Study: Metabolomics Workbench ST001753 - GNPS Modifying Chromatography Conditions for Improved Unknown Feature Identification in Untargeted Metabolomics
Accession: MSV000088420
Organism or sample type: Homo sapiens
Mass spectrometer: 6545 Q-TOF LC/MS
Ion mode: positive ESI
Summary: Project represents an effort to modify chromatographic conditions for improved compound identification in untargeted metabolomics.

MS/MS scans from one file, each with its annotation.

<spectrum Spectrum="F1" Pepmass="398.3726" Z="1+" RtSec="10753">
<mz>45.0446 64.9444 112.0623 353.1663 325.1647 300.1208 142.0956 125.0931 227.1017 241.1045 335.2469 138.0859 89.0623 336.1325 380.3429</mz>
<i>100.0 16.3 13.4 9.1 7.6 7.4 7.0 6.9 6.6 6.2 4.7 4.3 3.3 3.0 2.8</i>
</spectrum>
Unknown.

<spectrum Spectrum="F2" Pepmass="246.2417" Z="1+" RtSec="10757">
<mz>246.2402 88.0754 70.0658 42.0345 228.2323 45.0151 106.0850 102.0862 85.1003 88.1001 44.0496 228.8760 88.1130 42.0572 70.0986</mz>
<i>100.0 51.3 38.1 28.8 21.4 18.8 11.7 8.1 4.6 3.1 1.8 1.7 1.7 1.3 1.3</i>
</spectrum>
Not annotated.

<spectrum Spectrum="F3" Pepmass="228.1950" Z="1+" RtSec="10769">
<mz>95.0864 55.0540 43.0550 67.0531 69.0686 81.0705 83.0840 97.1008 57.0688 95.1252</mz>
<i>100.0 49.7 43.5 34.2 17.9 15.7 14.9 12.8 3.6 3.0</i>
<assignment>"C7H11+ loss of C6H15NO2" "C4H7+ loss of C9H19NO2" "C3H7+ loss of C10H19NO2" "C5H7+ loss of C8H19NO2" "" "C6H9+ loss of C7H17NO2" "" "C7H13+ loss of C6H13NO2" "" ""</assignment>
</spectrum>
The ion is C13H26NO2+. Estimated probability 1.00.

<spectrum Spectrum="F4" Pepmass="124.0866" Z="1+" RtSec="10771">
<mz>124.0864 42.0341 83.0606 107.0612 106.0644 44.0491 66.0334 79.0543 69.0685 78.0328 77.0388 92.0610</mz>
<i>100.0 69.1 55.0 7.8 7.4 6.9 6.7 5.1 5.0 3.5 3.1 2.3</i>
<assignment>"C6H10N3+ (precursor)" "C2H4N+ loss of C4H6N2" "C4H7N2+ loss of C2H3N" "C6H7N2+ loss of NH3" "" "C2H6N+ loss of C4H4N2" "C4H4N+ loss of C2H6N2" "" "" "C5H4N+ loss of CH6N2" "" ""</assignment>
</spectrum>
The ion is C6H10N3+. Estimated probability 1.00.

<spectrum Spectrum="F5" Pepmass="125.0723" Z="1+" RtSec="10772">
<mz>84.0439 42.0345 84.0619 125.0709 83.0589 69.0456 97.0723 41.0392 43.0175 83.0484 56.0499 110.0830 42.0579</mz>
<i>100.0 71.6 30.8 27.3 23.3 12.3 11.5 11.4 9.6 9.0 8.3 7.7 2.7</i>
<assignment>"C4H6NO+ loss of C2H3N" "C2H4N+ loss of C4H5NO" "" "C6H9N2O+ (precursor)" "" "C3H5N2+ loss of C3H4O" "" "C3H5+ loss of C3H4N2O" "C2H3O+ loss of C4H6N2" "C5H7O+ loss of CH2N2" "C3H6N+ loss of C3H3NO" "" ""</assignment>
</spectrum>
The ion is C6H9N2O+. Estimated probability 0.91.

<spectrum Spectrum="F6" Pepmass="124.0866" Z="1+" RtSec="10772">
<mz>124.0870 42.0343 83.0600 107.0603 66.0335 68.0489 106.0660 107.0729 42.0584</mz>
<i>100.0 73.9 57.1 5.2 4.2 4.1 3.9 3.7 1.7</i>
<assignment>"C6H10N3+ (precursor)" "C2H4N+ loss of C4H6N2" "C4H7N2+ loss of C2H3N" "C6H7N2+ loss of NH3" "C4H4N+ loss of C2H6N2" "C4H6N+ loss of C2H4N2" "" "" ""</assignment>
</spectrum>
The ion is C6H10N3+. Estimated probability 1.00.

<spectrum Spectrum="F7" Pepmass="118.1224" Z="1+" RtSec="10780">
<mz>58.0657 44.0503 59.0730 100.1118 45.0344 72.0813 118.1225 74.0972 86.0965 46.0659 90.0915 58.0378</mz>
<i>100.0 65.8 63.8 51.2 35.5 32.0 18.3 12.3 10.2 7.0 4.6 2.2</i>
<assignment>"C3H8N+ loss of C3H8O" "C2H6N+ loss of C4H10O" "" "C6H14N+ loss of H2O" "C2H5O+ loss of C4H11N" "C4H10N+ loss of C2H6O" "C6H16NO+ (precursor)" "C4H12N+ loss of C2H4O" "" "C2H8N+ loss of C4H8O" "" ""</assignment>
</spectrum>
C6H15NO, [M+H]+: N,N-Diethylethanolamine or an isomer (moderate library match). C(C)N(CC)CCO. Belongs to Organic nitrogen compounds / Organonitrogen compounds.

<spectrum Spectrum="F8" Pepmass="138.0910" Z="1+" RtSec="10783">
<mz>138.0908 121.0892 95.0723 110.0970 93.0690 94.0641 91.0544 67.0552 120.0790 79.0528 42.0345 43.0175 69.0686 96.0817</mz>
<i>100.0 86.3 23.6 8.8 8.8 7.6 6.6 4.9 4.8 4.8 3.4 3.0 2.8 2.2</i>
<assignment>"C8H12NO+ (precursor)" "C8H11N+•" "" "C7H12N+ loss of CO" "C7H9+ loss of CH3NO" "C6H8N+ loss of C2H4O" "C7H7+ loss of CH5NO" "C5H7+ loss of C3H5NO" "" "" "" "" "" ""</assignment>
</spectrum>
Likely formula C8H11NO ([M+H]+, ion C8H12NO+). Estimated probability 0.74.
Ranked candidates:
  0.25 2,4,6-Trimethylpyridine 1-oxide, Cc1cc(C)[n+]([O-])c(C)c1 as [M+H]+
  0.13 1-hydroxy-2,4,5-trimethylpyridin-1-ium, Cc1cc(C)[n+](O)cc1C as [M]+
  0.09 1-hydroxy-2,3,6-trimethylpyridin-1-ium, Cc1ccc(C)[n+](O)c1C as [M]+
  0.07 1-hydroxy-2,3,4-trimethylpyridin-1-ium, Cc1cc[n+](O)c(C)c1C as [M]+
  0.04 2,3,5-trimethyl-1-oxidopyridin-1-ium, Cc1cc(C)c(C)[n+]([O-])c1 as [M+H]+
  0.42 something else

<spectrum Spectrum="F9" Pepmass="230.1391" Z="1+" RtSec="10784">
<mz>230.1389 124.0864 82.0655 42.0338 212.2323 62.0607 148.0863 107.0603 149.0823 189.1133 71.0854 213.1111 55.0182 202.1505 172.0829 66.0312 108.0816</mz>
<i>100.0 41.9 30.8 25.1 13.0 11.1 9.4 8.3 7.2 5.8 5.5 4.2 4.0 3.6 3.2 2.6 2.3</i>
<assignment>"C12H16N5+ (precursor)" "C6H10N3+ loss of C6H6N2" "C5H8N+ loss of C7H8N4" "C2H4N+ loss of C10H12N4" "" "" "C8H10N3+ loss of C4H6N2" "C6H7N2+ loss of C6H9N3" "C7H9N4+ loss of C5H7N" "C10H13N4+ loss of C2H3N" "C5H11+ loss of C7H5N5" "" "" "" "" "" "C7H10N+ loss of C5H6N4"</assignment>
</spectrum>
The ion is C12H16N5+. Likely class: Diazines. Estimated probability 0.94.

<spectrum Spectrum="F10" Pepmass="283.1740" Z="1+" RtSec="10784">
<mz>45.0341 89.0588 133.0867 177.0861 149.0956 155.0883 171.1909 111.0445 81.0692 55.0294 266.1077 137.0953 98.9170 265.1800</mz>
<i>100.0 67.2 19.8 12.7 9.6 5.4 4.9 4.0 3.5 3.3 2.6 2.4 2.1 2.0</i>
<assignment>"C2H5O+" "C4H9O2+ (*CCOCCO)" "C6H13O3+ (*CCOCCOCCO)" "" "C10H13O+ loss of C2H14O6" "" "" "C6H7O2+ loss of C6H20O5" "" "" "" "" "" ""</assignment>
</spectrum>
Hexaethylene glycol, OCCOCCOCCOCCOCCOCCO; C12H26O7, [M+H]+. No standard was run. Likely class: Organooxygen compounds. Estimated probability 0.94.
Ranked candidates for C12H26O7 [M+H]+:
  0.94 Hexaethylene glycol, OCCOCCOCCOCCOCCOCCO
  0.06 something else

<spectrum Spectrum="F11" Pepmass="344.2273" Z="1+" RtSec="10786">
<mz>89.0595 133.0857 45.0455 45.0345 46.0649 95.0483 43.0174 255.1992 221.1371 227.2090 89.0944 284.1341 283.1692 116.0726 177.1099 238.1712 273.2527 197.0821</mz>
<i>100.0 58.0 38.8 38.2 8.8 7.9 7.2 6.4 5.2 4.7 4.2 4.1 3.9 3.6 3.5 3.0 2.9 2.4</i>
<assignment>"C4H9O2+ (*CCOCCO)" "C6H13O3+ (*CCOCCOCCO)" "" "C2H5O+" "" "C6H7O+" "C2H3O+" "" "" "" "" "" "" "" "" "" "" ""</assignment>
</spectrum>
heptaethylene glycol, OCCOCCOCCOCCOCCOCCOCCO; C14H30O8, [M+NH4]+. No standard was run. Likely class: Organooxygen compounds. Estimated probability 0.95.
Ranked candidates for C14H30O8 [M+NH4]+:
  0.95 heptaethylene glycol, OCCOCCOCCOCCOCCOCCOCCO
  0.05 something else
